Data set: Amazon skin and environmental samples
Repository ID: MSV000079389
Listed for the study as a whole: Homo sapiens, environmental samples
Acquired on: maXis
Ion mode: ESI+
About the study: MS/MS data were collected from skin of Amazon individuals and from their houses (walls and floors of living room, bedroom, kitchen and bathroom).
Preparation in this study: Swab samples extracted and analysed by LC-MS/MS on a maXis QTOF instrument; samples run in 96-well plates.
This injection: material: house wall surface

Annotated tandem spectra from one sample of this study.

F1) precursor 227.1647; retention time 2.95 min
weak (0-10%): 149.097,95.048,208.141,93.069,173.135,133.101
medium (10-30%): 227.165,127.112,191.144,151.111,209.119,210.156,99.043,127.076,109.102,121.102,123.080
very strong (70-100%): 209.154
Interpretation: Main product ions: 209.154 C13H21O2+, 127.112 C8H15O+. Ion formula C13H23O3+; adduct and structure open.

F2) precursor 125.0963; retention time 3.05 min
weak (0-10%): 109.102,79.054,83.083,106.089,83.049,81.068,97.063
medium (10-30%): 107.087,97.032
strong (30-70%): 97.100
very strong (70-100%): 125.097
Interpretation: Ion formula C8H13O+; adduct and structure open.

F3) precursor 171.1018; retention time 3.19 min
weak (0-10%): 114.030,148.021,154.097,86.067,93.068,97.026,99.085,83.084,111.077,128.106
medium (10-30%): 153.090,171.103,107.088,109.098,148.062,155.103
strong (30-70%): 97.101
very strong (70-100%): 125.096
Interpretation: Ion formula C9H15O3+; adduct and structure open.

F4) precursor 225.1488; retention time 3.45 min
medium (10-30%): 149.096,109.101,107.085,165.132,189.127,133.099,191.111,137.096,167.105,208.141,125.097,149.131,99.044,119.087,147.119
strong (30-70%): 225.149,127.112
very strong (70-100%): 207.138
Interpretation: Ion formula C13H21O3+; adduct and structure open.

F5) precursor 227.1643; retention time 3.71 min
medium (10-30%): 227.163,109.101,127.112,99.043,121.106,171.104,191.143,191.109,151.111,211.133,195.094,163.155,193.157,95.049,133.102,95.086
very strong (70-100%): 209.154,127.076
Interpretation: Ion formula C13H23O3+; adduct and structure open.

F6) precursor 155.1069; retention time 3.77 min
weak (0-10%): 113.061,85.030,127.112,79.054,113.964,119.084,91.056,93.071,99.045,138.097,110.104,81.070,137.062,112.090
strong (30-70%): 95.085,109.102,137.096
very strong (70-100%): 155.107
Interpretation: Likely formula C9H14O2 ([M+H]+, ion C9H15O2+).
Chance of each structure for C9H14O2 [M+H]+: Octahydrocoumarin, trans-(-)-, O=C1CCC2CCCCC2O1, p=33%; 5-pent-1-enyloxolan-2-one, CCCC=CC1CCC(=O)O1, p=18%; 5-(3-methylbut-1-enyl)oxolan-2-one, CC(C)C=CC1CCC(=O)O1, p=5%; 5-(2,2-dimethylcyclopropyl)oxolan-2-one, CC1(C)CC1C1CCC(=O)O1, p=3%; something else, p=41%

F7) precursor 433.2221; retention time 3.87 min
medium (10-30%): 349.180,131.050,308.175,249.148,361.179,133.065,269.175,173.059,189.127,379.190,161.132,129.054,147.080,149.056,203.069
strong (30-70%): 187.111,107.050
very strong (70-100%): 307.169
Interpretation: Likely formula C24H32O7 ([M+H]+, ion C24H33O7+).

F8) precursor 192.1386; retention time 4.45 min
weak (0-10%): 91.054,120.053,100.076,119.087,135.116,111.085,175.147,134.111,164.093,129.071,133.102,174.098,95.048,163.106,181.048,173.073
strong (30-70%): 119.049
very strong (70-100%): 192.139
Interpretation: Assigned ions: 119.049 C8H7O+, 100.076 C5H10NO+, 91.054 C7H7+. Ion formula C12H18NO+; adduct and structure open.

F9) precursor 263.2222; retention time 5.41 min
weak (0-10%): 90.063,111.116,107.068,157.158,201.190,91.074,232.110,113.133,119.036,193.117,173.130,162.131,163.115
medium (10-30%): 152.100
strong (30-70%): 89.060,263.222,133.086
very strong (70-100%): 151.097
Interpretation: Likely formula C14H30O4 ([M+H]+, ion C14H31O4+).
Chance of each structure for C14H30O4 [M+H]+: 2-[2-(2-octoxyethoxy)ethoxy]ethanol, CCCCCCCCOCCOCCOCCO, p=50%; 2-[2-[2-(2-ethylhexoxy)ethoxy]ethoxy]ethanol, CCCCC(CC)COCCOCCOCCO, p=4%; something else, p=46%

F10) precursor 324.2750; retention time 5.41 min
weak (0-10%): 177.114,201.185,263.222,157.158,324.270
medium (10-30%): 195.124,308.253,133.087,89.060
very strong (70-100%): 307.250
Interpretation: Main product ions: 307.250 C16H35O5+, 263.222 C14H31O4+, 195.124 C8H19O5+, 133.087 C6H13O3+, 89.060 C4H9O2+. Likely formula C16H34O5 ([M+NH4]+, ion C16H38NO5+).
Chance of each structure for C16H34O5 [M+NH4]+: CCCCCCCCOCCOCCOCCOCCO, p=47%; 2-[2-[2-[2-(6-methylheptoxy)ethoxy]ethoxy]ethoxy]ethanol, CC(C)CCCCCOCCOCCOCCOCCO, p=11%; 2-[2-[2-[2-(5-methylheptoxy)ethoxy]ethoxy]ethoxy]ethanol, CCC(C)CCCCOCCOCCOCCOCCO, p=9%; 2-[2-[2-[2-(3-methylheptoxy)ethoxy]ethoxy]ethoxy]ethanol, CCCCC(C)CCOCCOCCOCCOCCO, p=6%; something else, p=27%

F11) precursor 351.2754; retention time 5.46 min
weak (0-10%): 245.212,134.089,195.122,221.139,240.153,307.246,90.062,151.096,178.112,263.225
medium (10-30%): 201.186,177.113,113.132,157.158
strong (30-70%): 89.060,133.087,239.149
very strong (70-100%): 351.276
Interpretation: Peaks explained: 239.149 C10H23O6+, 201.186 C12H25O2+, 177.113 C8H17O4+, 133.087 C6H13O3+, 113.132 C8H17+, 89.060 C4H9O2+. Likely formula C18H38O6 ([M+H]+, ion C18H39O6+). Class: Organooxygen compounds.
Chance of each structure for C18H38O6 [M+H]+: 3,6,9,12,15-Pentaoxatricosan-1-ol, CCCCCCCCOCCOCCOCCOCCOCCO, p=27%; something else, p=73%

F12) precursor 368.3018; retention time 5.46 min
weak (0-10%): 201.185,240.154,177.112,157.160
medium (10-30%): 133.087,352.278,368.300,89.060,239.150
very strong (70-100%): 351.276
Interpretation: Likely formula C18H38O6 ([M+NH4]+, ion C18H42NO6+).
Chance of each structure for C18H38O6 [M+NH4]+: 3,6,9,12,15-Pentaoxatricosan-1-ol, CCCCCCCCOCCOCCOCCOCCOCCO, p=27%; CCC(C)CCCCOCCOCCOCCOCCOCCO, p=8%; CC(C)CCCCCOCCOCCOCCOCCOCCO, p=5%; CCCCC(C)CCOCCOCCOCCOCCOCCO, p=4%; something else, p=56%

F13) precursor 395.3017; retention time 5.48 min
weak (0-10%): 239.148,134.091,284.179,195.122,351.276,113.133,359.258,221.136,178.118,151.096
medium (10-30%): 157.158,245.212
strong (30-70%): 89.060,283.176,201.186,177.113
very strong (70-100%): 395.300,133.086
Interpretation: Likely formula C20H42O7 ([M+H]+, ion C20H43O7+).
Chance of each structure for C20H42O7 [M+H]+: CCCCCCCCOCCOCCOCCOCCOCCOCCO, p=27%; something else, p=73%

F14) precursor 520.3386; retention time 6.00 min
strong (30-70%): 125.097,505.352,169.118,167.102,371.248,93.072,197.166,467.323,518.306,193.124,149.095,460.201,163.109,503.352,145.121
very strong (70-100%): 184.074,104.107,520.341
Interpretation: Lipid: LPC 18:2 (C26H50NO7P, [M+H]+). The chain is known only by its carbons and double bonds.

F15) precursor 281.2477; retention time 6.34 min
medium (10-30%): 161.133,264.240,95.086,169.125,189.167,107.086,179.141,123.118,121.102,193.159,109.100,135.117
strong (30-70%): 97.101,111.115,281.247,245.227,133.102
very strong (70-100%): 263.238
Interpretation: Ion formula C18H33O2+; adduct and structure open. Class: Fatty Acyls.

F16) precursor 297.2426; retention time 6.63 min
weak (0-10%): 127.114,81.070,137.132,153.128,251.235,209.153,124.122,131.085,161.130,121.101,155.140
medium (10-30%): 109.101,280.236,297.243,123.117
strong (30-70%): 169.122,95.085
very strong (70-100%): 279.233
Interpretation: Ion formula C18H33O3+; adduct and structure open.

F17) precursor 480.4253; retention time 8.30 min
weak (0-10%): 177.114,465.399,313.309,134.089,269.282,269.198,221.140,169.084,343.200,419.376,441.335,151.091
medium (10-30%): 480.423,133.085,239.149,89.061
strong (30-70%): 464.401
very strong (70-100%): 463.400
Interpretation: Main product ions: 463.400 C26H55O6+, 239.149 C10H23O6+. Likely formula C26H54O6 ([M+NH4]+, ion C26H58NO6+).
Chance of each structure for C26H54O6 [M+NH4]+: 2-[2-[2-[2-(2-hexadecoxyethoxy)ethoxy]ethoxy]ethoxy]ethanol, CCCCCCCCCCCCCCCCOCCOCCOCCOCCOCCO, p=46%; something else, p=54%

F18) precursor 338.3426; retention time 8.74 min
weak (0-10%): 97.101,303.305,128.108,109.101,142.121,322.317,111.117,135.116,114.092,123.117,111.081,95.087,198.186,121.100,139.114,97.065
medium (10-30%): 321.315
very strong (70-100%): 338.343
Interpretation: Likely formula C22H43NO ([M+H]+, ion C22H44NO+). Class: Fatty Acyls.
